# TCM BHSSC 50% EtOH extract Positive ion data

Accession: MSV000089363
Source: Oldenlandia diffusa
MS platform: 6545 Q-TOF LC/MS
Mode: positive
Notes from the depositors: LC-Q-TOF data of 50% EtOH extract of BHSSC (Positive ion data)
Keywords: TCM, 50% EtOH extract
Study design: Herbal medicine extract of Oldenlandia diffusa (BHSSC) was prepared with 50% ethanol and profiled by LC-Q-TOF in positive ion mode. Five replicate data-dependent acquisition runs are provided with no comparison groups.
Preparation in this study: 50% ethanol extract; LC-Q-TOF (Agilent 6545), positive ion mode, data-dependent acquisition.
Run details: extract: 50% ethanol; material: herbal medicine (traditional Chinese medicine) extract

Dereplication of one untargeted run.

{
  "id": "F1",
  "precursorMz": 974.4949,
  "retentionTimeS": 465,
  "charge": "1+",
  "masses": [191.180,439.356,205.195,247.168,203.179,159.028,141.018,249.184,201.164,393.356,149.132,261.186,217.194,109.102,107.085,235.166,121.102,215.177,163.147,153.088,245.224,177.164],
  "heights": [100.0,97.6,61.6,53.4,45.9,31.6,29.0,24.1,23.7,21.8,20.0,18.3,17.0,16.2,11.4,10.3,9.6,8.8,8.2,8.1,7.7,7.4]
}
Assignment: Betavulgaroside III, CC1(C)CCC2(C(=O)OC3OC(CO)C(O)C(O)C3O)CCC3(C)C(=CCC4C5(C)CCC(OC6OC(C(=O)O)C(O)C(OC(OCC(=O)O)C(O)C(=O)O)C6O)C(C)(C)C5CCC43C)C2C1 or a close isomer (C47H72O20, [M+NH4]+). Likely class: Prenol lipids.
Candidates for C47H72O20 [M+NH4]+, with the chance of each: 0.19 Betavulgaroside III, CC1(C)CCC2(C(=O)OC3OC(CO)C(O)C(O)C3O)CCC3(C)C(=CCC4C5(C)CCC(OC6OC(C(=O)O)C(O)C(OC(OCC(=O)O)C(O)C(=O)O)C6O)C(C)(C)C5CCC43C)C2C1; 0.81 something else
Peak formulas, by exact mass: 107.085: C8H11+; 109.102: C8H13+; 141.018: C6H5O4+; 149.132: C11H17+; 159.028: C6H7O5+; 163.147: C12H19+; 191.180: C14H23+; 201.164: C15H21+; 203.179: C15H23+; 205.195: C15H25+; 217.194: C16H25+; 245.224: C18H29+; 247.168: C16H23O2+; 249.184: C16H25O2+; 439.356: C30H47O2+

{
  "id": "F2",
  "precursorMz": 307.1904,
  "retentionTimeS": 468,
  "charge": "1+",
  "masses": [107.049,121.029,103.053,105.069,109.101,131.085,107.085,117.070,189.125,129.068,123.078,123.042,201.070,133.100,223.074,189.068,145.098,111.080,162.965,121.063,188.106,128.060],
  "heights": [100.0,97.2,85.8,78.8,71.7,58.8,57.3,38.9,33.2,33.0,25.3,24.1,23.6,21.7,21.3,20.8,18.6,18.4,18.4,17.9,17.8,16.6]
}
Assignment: Ion formula C18H27O4+; adduct and structure open.
Peak formulas, by exact mass: 103.053: C8H7+; 105.069: C8H9+; 107.049: C7H7O+; 107.085: C8H11+; 109.101: C8H13+ loss of C10H14O4; 111.080: C7H11O+ loss of C11H16O3; 117.070: C9H9+ loss of C9H18O4; 121.029: C7H5O2+ loss of C11H22O2; 121.063: C8H9O+ loss of C10H18O3; 131.085: C10H11+ loss of C8H16O4

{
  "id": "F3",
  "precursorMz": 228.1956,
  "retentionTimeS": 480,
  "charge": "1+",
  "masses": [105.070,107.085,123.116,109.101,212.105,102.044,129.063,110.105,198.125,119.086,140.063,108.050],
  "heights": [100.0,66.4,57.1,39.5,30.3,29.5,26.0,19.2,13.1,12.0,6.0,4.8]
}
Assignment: Ion formula C13H26NO2+; adduct and structure open.
Peak formulas, by exact mass: 105.070: C8H9+ loss of C5H17NO2; 107.085: C8H11+ loss of C5H15NO2; 109.101: C8H13+ loss of C5H13NO2; 119.086: C9H11+ loss of C4H15NO2; 123.116: C9H15+ loss of C4H11NO2

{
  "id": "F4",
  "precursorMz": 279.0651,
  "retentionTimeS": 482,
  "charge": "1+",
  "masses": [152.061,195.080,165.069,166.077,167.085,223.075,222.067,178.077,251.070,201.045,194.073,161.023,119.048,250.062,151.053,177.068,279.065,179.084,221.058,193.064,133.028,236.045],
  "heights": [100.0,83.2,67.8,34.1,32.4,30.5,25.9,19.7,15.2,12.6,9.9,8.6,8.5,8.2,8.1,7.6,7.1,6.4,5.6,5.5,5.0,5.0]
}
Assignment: Ion formula C17H11O4+; adduct and structure open.
Peak formulas, by exact mass: 133.028: C8H5O2+ loss of C9H6O2; 151.053: C12H7+ loss of C5H4O4; 152.061: C12H8+•; 161.023: C9H5O3+ loss of C8H6O; 165.069: C13H9+ loss of C4H2O4; 177.068: C14H9+ loss of C3H2O4; 178.077: C14H10+•; 193.064: C14H9O+ loss of C3H2O3; 195.080: C14H11O+ loss of C3O3; 221.058: C15H9O2+ loss of C2H2O2; 222.067: C15H10O2+•; 223.075: C15H11O2+ loss of C2O2; 251.070: C16H11O3+ loss of CO; 279.065: C17H11O4+ (precursor)

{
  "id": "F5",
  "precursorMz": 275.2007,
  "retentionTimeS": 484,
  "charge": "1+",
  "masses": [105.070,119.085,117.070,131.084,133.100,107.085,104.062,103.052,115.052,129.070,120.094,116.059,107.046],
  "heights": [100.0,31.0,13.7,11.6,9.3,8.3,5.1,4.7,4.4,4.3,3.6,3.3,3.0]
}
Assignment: Ion formula C18H27O2+; adduct and structure open.
Peak formulas, by exact mass: 105.070: C8H9+ loss of C10H18O2; 107.085: C8H11+ loss of C10H16O2; 117.070: C9H9+ loss of C9H18O2; 119.085: C9H11+ loss of C9H16O2; 129.070: C10H9+ loss of C8H18O2

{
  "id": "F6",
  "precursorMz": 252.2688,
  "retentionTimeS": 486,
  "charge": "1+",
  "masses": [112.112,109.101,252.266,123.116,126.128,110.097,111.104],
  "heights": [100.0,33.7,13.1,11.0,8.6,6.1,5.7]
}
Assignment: Ion formula C17H34N+; adduct and structure open.
Peak formulas, by exact mass: 109.101: C8H13+ loss of C9H21N; 110.097: C7H12N+ loss of C10H22; 112.112: C7H14N+ loss of C10H20; 123.116: C9H15+ loss of C8H19N; 126.128: C8H16N+ loss of C9H18; 252.266: C17H34N+ (precursor)

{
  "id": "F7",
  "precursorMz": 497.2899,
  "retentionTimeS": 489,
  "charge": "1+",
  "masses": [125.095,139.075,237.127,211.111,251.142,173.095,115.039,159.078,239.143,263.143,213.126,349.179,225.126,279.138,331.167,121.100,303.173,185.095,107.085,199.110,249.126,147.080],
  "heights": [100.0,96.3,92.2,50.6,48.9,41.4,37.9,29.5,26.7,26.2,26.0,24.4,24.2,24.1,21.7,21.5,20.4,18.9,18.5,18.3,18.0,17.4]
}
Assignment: Ion formula C30H41O6+; adduct and structure open.
Peak formulas, by exact mass: 107.085: C8H11+; 115.039: C5H7O3+; 125.095: C8H13O+; 139.075: C8H11O2+; 147.080: C10H11O+; 173.095: C12H13O+; 185.095: C13H13O+; 199.110: C14H15O+; 211.111: C15H15O+; 213.126: C15H17O+; 225.126: C16H17O+; 237.127: C17H17O+; 239.143: C17H19O+; 249.126: C18H17O+; 251.142: C18H19O+; 263.143: C19H19O+; 279.138: C19H19O2+; 303.173: C22H23O+ loss of C8H18O5; 349.179: C23H25O3+ loss of C7H16O3

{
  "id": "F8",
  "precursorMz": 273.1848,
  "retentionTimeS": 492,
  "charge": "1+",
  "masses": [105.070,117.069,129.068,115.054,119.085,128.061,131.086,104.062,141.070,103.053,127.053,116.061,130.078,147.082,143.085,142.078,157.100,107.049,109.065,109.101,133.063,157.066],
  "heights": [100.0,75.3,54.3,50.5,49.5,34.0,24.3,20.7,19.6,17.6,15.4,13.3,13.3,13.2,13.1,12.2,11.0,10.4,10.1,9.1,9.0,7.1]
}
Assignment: Ion formula C18H25O2+; adduct and structure open.
Peak formulas, by exact mass: 103.053: C8H7+ loss of C10H18O2; 104.062: C8H8+•; 105.070: C8H9+ loss of C10H16O2; 107.049: C7H7O+ loss of C11H18O; 109.065: C7H9O+ loss of C11H16O; 109.101: C8H13+ loss of C10H12O2; 115.054: C9H7+ loss of C9H18O2; 116.061: C9H8+•; 117.069: C9H9+ loss of C9H16O2; 119.085: C9H11+ loss of C9H14O2; 127.053: C10H7+ loss of C8H18O2; 128.061: C10H8+•; 129.068: C10H9+ loss of C8H16O2; 130.078: C10H10+•; 131.086: C10H11+ loss of C8H14O2; 141.070: C11H9+ loss of C7H16O2; 142.078: C11H10+•; 143.085: C11H11+ loss of C7H14O2; 157.100: C12H13+ loss of C6H12O2

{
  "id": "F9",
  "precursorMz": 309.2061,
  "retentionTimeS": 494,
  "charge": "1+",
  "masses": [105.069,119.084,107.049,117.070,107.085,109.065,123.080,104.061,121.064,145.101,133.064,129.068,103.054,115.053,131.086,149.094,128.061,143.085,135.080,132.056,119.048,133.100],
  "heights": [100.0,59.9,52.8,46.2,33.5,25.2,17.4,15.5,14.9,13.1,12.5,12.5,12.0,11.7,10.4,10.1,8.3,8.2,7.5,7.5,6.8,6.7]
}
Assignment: Ion formula C18H29O4+; adduct and structure open.
Peak formulas, by exact mass: 103.054: C8H7+; 104.061: C8H8+•; 105.069: C8H9+; 107.049: C7H7O+; 107.085: C8H11+; 109.065: C7H9O+; 117.070: C9H9+ loss of C9H20O4; 119.048: C8H7O+ loss of C10H22O3; 119.084: C9H11+ loss of C9H18O4; 121.064: C8H9O+ loss of C10H20O3; 123.080: C8H11O+ loss of C10H18O3; 131.086: C10H11+ loss of C8H18O4; 133.064: C9H9O+ loss of C9H20O3; 135.080: C9H11O+ loss of C9H18O3; 143.085: C11H11+ loss of C7H18O4; 145.101: C11H13+ loss of C7H16O4

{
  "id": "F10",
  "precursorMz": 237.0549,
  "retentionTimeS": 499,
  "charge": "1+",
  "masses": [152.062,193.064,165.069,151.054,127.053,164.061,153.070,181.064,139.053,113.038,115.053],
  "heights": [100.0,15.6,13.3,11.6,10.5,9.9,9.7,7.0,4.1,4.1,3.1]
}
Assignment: Ion formula C15H9O3+; adduct and structure open.
Peak formulas, by exact mass: 113.038: C9H5+ loss of C6H4O3; 139.053: C11H7+ loss of C4H2O3; 151.054: C12H7+ loss of C3H2O3; 152.062: C12H8+•; 153.070: C12H9+ loss of C3O3; 165.069: C13H9+ loss of C2O3; 181.064: C13H9O+ loss of C2O2; 193.064: C14H9O+ loss of CO2

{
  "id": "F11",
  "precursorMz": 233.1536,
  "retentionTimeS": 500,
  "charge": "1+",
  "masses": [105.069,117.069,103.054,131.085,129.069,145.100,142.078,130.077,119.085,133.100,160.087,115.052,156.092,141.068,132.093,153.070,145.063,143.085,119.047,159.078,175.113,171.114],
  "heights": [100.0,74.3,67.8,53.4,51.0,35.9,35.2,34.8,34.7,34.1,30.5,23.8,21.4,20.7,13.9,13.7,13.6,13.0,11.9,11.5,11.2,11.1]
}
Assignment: Ion formula C15H21O2+; adduct and structure open.
Peak formulas, by exact mass: 103.054: C8H7+ loss of C7H14O2; 105.069: C8H9+ loss of C7H12O2; 117.069: C9H9+ loss of C6H12O2; 119.085: C9H11+ loss of C6H10O2; 129.069: C10H9+ loss of C5H12O2; 130.077: C10H10+•; 131.085: C10H11+ loss of C5H10O2; 132.093: C10H12+•; 143.085: C11H11+ loss of C4H10O2; 145.100: C11H13+ loss of C4H8O2; 156.092: C12H12+•; 160.087: C11H12O+•

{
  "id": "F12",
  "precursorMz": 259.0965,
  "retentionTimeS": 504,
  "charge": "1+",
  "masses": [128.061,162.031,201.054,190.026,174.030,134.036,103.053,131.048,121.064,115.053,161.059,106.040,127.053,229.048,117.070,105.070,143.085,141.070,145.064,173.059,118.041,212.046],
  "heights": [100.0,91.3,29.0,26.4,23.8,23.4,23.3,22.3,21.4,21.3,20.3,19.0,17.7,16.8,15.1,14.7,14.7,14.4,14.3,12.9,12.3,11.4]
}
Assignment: Ion formula C15H15O4+; adduct and structure open. Likely class: Coumarins and derivatives.
Peak formulas, by exact mass: 103.053: C8H7+ loss of C7H8O4; 105.070: C8H9+ loss of C7H6O4; 106.040: C7H6O+•; 115.053: C9H7+ loss of C6H8O4; 117.070: C9H9+ loss of C6H6O4; 118.041: C8H6O+•; 121.064: C8H9O+ loss of C7H6O3; 127.053: C10H7+ loss of C5H8O4; 128.061: C10H8+•; 131.048: C9H7O+ loss of C6H8O3; 134.036: C8H6O2+•; 141.070: C11H9+ loss of C4H6O4; 143.085: C11H11+ loss of C4H4O4; 145.064: C10H9O+ loss of C5H6O3; 161.059: C10H9O2+ loss of C5H6O2; 162.031: C9H6O3+•; 173.059: C11H9O2+ loss of C4H6O2; 174.030: C10H6O3+•; 190.026: C10H6O4+•; 201.054: C12H9O3+ loss of C3H6O; 212.046: C13H8O3+•; 229.048: C13H9O4+ loss of C2H6

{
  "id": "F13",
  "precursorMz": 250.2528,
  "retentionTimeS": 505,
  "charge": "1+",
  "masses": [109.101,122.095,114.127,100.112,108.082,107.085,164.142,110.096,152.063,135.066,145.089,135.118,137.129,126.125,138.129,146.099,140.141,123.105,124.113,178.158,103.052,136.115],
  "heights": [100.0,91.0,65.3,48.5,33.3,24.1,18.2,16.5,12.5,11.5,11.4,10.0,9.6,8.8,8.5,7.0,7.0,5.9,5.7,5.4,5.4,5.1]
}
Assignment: Ion formula C17H32N+; adduct and structure open.
Peak formulas, by exact mass: 100.112: C6H14N+ loss of C11H18; 107.085: C8H11+ loss of C9H21N; 109.101: C8H13+ loss of C9H19N; 110.096: C7H12N+ loss of C10H20; 114.127: C7H16N+ loss of C10H16; 122.095: C8H12N+ loss of C9H20; 164.142: C11H18N+ loss of C6H14; 178.158: C12H20N+ loss of C5H12

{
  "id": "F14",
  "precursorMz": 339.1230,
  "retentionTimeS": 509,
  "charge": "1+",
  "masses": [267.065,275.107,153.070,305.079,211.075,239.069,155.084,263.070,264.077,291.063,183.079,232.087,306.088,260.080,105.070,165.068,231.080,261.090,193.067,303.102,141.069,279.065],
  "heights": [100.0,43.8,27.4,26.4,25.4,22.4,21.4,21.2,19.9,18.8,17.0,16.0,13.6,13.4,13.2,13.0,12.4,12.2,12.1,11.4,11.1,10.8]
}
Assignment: Ion formula C20H19O5+; adduct and structure open.
Peak formulas, by exact mass: 105.070: C8H9+; 141.069: C11H9+ loss of C9H10O5; 153.070: C12H9+ loss of C8H10O5; 165.068: C13H9+ loss of C7H10O5; 183.079: C13H11O+ loss of C7H8O4; 211.075: C14H11O2+ loss of C6H8O3; 231.080: C17H11O+ loss of C3H8O4; 232.087: C17H12O+•; 239.069: C15H11O3+ loss of C5H8O2; 261.090: C18H13O2+ loss of C2H6O3; 263.070: C17H11O3+ loss of C3H8O2; 264.077: C17H12O3+•; 267.065: C16H11O4+ loss of C4H8O; 275.107: C19H15O2+ loss of CH2O2 + H2O; 279.065: C17H11O4+ loss of C3H8O; 291.063: C18H11O4+ loss of C2H8O; 303.102: C20H15O3+ loss of 2 H2O; 305.079: C19H13O4+ loss of CH6O; 306.088: C19H14O4+•

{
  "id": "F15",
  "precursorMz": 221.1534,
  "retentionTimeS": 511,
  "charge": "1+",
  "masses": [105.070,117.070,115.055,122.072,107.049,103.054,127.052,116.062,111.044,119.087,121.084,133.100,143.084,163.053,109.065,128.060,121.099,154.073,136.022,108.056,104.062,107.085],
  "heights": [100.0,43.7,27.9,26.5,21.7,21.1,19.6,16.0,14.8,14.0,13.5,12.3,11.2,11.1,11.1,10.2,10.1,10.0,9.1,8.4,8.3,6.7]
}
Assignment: Ion formula C14H21O2+; adduct and structure open.
Candidates for C14H20O2 [M+H]+, with the chance of each: 0.10 2-Phenylethyl hexanoate, CCCCCC(=O)OCCc1ccccc1; 0.90 something else
Peak formulas, by exact mass: 103.054: C8H7+ loss of C6H14O2; 105.070: C8H9+ loss of C6H12O2; 107.049: C7H7O+ loss of C7H14O; 107.085: C8H11+ loss of C6H10O2; 109.065: C7H9O+ loss of C7H12O; 111.044: C6H7O2+ loss of C8H14; 116.062: C9H8+•; 117.070: C9H9+ loss of C5H12O2; 122.072: C8H10O+•; 143.084: C11H11+ loss of C3H10O2

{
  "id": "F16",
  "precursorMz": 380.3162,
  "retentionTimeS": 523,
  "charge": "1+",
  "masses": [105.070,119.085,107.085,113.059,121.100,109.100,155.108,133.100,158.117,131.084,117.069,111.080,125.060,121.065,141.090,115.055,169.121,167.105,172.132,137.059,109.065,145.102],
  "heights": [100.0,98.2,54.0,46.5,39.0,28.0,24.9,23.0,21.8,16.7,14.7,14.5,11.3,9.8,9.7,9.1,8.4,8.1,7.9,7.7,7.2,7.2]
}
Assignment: Ion formula C23H42NO3+; adduct and structure open.
Peak formulas, by exact mass: 105.070: C8H9+; 107.085: C8H11+; 109.065: C7H9O+; 109.100: C8H13+; 111.080: C7H11O+; 113.059: C6H9O2+; 117.069: C9H9+; 119.085: C9H11+; 121.065: C8H9O+; 125.060: C7H9O2+; 131.084: C10H11+; 137.059: C8H9O2+; 141.090: C8H13O2+; 158.117: C8H16NO2+; 167.105: C10H15O2+; 169.121: C10H17O2+; 172.132: C9H18NO2+

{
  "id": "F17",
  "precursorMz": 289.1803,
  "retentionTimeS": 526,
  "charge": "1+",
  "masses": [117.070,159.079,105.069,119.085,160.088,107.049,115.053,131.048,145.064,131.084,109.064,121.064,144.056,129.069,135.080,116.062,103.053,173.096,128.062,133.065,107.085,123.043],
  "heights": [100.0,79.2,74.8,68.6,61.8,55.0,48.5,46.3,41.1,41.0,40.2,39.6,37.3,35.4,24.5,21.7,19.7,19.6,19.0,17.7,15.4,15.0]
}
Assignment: Ion formula C18H25O3+; adduct and structure open.
Peak formulas, by exact mass: 105.069: C8H9+ loss of C10H16O3; 107.049: C7H7O+ loss of C11H18O2; 107.085: C8H11+ loss of C10H14O3; 109.064: C7H9O+ loss of C11H16O2; 115.053: C9H7+ loss of C9H18O3; 116.062: C9H8+•; 117.070: C9H9+ loss of C9H16O3; 119.085: C9H11+ loss of C9H14O3; 121.064: C8H9O+ loss of C10H16O2; 123.043: C7H7O2+ loss of C11H18O; 128.062: C10H8+•; 129.069: C10H9+ loss of C8H16O3; 131.048: C9H7O+ loss of C9H18O2; 133.065: C9H9O+ loss of C9H16O2; 135.080: C9H11O+ loss of C9H14O2; 144.056: C10H8O+•; 145.064: C10H9O+ loss of C8H16O2; 159.079: C11H11O+ loss of C7H14O2; 160.088: C11H12O+•; 173.096: C12H13O+ loss of C6H12O2

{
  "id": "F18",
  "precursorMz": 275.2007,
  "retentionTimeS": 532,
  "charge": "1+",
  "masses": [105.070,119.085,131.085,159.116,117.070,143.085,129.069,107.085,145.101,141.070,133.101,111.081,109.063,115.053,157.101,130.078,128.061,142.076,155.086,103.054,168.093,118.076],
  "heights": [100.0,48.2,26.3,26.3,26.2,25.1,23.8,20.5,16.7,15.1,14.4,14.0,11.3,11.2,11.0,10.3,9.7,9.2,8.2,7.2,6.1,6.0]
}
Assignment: Level 3: related to the [M+H]+ ion of Grandiflorenic acid, C=C1CC23CCC4C(C)(C(=O)O)CCCC4(C)C2=CCC1C3, with -C2H2 (-26.0157 Da). So [M+H]+ of C18H26O2. Probably C2H2 fewer; the site is not known. The link is tentative.
Peak formulas, by exact mass: 103.054: C8H7+ loss of C10H20O2; 105.070: C8H9+ loss of C10H18O2; 107.085: C8H11+ loss of C10H16O2; 115.053: C9H7+ loss of C9H20O2; 117.070: C9H9+ loss of C9H18O2; 119.085: C9H11+ loss of C9H16O2; 129.069: C10H9+ loss of C8H18O2; 130.078: C10H10+•; 131.085: C10H11+ loss of C8H16O2; 141.070: C11H9+ loss of C7H18O2; 143.085: C11H11+ loss of C7H16O2; 145.101: C11H13+ loss of C7H14O2; 157.101: C12H13+ loss of C6H14O2; 159.116: C12H15+ loss of C6H12O2

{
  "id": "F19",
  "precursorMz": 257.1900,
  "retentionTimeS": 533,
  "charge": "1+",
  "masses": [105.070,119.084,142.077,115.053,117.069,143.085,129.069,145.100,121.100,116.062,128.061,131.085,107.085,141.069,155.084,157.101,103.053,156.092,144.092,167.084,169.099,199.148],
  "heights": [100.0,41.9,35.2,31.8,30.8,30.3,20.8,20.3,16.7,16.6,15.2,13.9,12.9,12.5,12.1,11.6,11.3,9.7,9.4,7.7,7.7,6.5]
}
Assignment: Ion formula C18H25O+; adduct and structure open.
Peak formulas, by exact mass: 103.053: C8H7+ loss of C10H18O; 105.070: C8H9+ loss of C10H16O; 107.085: C8H11+ loss of C10H14O; 115.053: C9H7+ loss of C9H18O; 116.062: C9H8+•; 117.069: C9H9+ loss of C9H16O; 119.084: C9H11+ loss of C9H14O; 128.061: C10H8+•; 129.069: C10H9+ loss of C8H16O; 131.085: C10H11+ loss of C8H14O; 141.069: C11H9+ loss of C7H16O; 142.077: C11H10+•; 143.085: C11H11+ loss of C7H14O; 145.100: C11H13+ loss of C7H12O; 155.084: C12H11+ loss of C6H14O; 157.101: C12H13+ loss of C6H12O; 199.148: C15H19+ loss of C3H6O

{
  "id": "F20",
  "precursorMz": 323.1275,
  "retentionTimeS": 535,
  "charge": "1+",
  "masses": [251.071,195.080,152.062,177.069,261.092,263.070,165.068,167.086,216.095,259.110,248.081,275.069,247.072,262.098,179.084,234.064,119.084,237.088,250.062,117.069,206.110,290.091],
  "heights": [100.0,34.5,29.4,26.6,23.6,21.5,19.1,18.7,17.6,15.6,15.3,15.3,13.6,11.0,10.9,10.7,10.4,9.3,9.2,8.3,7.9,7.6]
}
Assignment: Ion C20H19O4+, likely [M+H]+ of C20H18O4; structure open.
Candidates for C20H18O4 [M+H]+, with the chance of each: 0.07 CCC(O)C1Cc2c(C)cc3c(c2O1)C(=O)c1ccccc1C3=O; 0.04 Cc1cc2c(c3c1OC(C(C)(C)O)C3)C(=O)c1ccccc1C2=O; 0.03 Pyranocoumarin, COC1(C)CC(c2ccccc2)c2c(c3ccccc3oc2=O)O1; 0.86 something else
Peak formulas, by exact mass: 117.069: C9H9+; 119.084: C9H11+; 152.062: C12H8+•; 165.068: C13H9+ loss of C7H10O4; 167.086: C13H11+ loss of C7H8O4; 177.069: C14H9+ loss of C6H10O4; 179.084: C14H11+ loss of C6H8O4; 195.080: C14H11O+ loss of C6H8O3; 248.081: C17H12O2+•; 251.071: C16H11O3+ loss of C4H8O; 259.110: C19H15O+ loss of CH2O2 + H2O; 261.092: C18H13O2+ loss of C2H6O2; 263.070: C17H11O3+ loss of C3H8O; 275.069: C18H11O3+ loss of C2H8O

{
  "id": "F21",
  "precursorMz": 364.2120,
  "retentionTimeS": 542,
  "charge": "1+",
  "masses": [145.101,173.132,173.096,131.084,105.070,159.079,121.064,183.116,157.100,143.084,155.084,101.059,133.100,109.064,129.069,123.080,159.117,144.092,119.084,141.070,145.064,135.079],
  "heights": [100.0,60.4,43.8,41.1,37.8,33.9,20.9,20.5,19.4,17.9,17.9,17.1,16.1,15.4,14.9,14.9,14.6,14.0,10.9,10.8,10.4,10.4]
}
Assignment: Ion C20H30NO5+, likely [M+NH4]+ of C20H26O5; structure open.
Candidates for C20H26O5 [M+NH4]+, with the chance of each: 0.45 Brevilin a, CC=C(C)C(=O)OC1C2C(CC(C)C3C=CC(=O)C31C)OC(=O)C2C; 0.06 C=C1CCC=C(C)C2(O)C(OC(=O)C(C)=CC)C3C(C)C(=O)OC3C12; 0.04 C=C(C)C(=O)COC1C2C(CC(C)C3C=CC(=O)C31C)OC(=O)C2C; 0.04 CC(C)=CC(=O)OC1CC(C)=C2CC3OC3(C)C2C2OC(=O)C(C)C12 (in silico); 0.41 something else
Peak formulas, by exact mass: 101.059: C5H9O2+; 105.070: C8H9+; 109.064: C7H9O+; 121.064: C8H9O+; 123.080: C8H11O+; 129.069: C10H9+; 131.084: C10H11+; 141.070: C11H9+; 145.064: C10H9O+; 145.101: C11H13+; 155.084: C12H11+; 157.100: C12H13+; 159.079: C11H11O+; 159.117: C12H15+; 173.096: C12H13O+ loss of C8H17NO4; 173.132: C13H17+ loss of C7H13NO5; 183.116: C14H15+ loss of C6H15NO5

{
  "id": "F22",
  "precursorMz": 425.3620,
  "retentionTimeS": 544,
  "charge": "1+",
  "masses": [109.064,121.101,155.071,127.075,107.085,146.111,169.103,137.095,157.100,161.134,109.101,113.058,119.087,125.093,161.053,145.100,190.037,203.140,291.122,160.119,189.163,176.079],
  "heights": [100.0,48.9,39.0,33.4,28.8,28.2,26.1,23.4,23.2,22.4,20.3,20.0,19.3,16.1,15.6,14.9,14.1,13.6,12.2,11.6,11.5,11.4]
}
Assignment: Ion formula C26H49O4+; adduct and structure open.
Candidates for C26H48O4 [M+H]+, with the chance of each: 0.25 DINCH, CC(C)CCCCCCOC(=O)C1CCCCC1C(=O)OCCCCCCC(C)C; 0.04 CCCCCC(O)(CC=C1CCC(O)C1CCCCCCC(=O)OCC)CCCC; 0.71 something else
Peak formulas, by exact mass: 107.085: C8H11+; 109.064: C7H9O+; 109.101: C8H13+; 127.075: C7H11O2+; 137.095: C9H13O+; 157.100: C12H13+; 189.163: C14H21+

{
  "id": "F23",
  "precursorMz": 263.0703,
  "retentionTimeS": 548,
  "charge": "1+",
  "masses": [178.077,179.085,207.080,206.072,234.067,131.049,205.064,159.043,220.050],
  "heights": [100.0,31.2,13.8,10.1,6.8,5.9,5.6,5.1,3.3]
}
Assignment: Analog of Tanshinone I (Cc1coc2c1C(=O)C(=O)c1c-2ccc2c(C)cccc12); mass difference -14.0157, -CH2. Ion C17H11O3+, neutral C17H10O3. The scaffold is a hypothesis.
Peak formulas, by exact mass: 178.077: C14H10+•; 179.085: C14H11+ loss of C3O3; 205.064: C15H9O+ loss of C2H2O2; 206.072: C15H10O+•; 207.080: C15H11O+ loss of C2O2

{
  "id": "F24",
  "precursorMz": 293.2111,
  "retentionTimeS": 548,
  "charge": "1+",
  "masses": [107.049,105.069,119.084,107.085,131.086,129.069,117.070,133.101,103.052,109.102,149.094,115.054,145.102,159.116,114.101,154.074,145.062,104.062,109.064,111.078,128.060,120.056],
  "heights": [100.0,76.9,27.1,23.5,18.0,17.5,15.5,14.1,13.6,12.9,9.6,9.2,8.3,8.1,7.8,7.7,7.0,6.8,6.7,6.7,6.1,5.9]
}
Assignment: Ion C18H29O3+, likely [M+H]+ of C18H28O3; structure open.
Peak formulas, by exact mass: 105.069: C8H9+ loss of C10H20O3; 107.049: C7H7O+ loss of C11H22O2; 107.085: C8H11+ loss of C10H18O3; 109.064: C7H9O+ loss of C11H20O2; 109.102: C8H13+ loss of C10H16O3; 115.054: C9H7+ loss of C9H22O3; 117.070: C9H9+ loss of C9H20O3; 129.069: C10H9+ loss of C8H20O3; 131.086: C10H11+ loss of C8H18O3; 145.102: C11H13+ loss of C7H16O3; 159.116: C12H15+ loss of C6H14O3

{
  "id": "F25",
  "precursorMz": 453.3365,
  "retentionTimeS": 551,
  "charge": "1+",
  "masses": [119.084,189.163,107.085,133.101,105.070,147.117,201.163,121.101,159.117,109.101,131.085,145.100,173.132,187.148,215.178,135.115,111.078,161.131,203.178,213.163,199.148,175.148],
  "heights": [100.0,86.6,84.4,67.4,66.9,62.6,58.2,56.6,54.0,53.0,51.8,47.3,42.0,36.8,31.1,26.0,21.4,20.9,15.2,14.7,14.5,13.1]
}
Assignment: Ion formula C30H45O3+; adduct and structure open.
Peak formulas, by exact mass: 105.070: C8H9+; 107.085: C8H11+; 109.101: C8H13+; 119.084: C9H11+; 131.085: C10H11+; 135.115: C10H15+; 145.100: C11H13+; 147.117: C11H15+; 159.117: C12H15+; 173.132: C13H17+; 175.148: C13H19+; 187.148: C14H19+; 189.163: C14H21+; 199.148: C15H19+; 201.163: C15H21+; 203.178: C15H23+; 213.163: C16H21+; 215.178: C16H23+
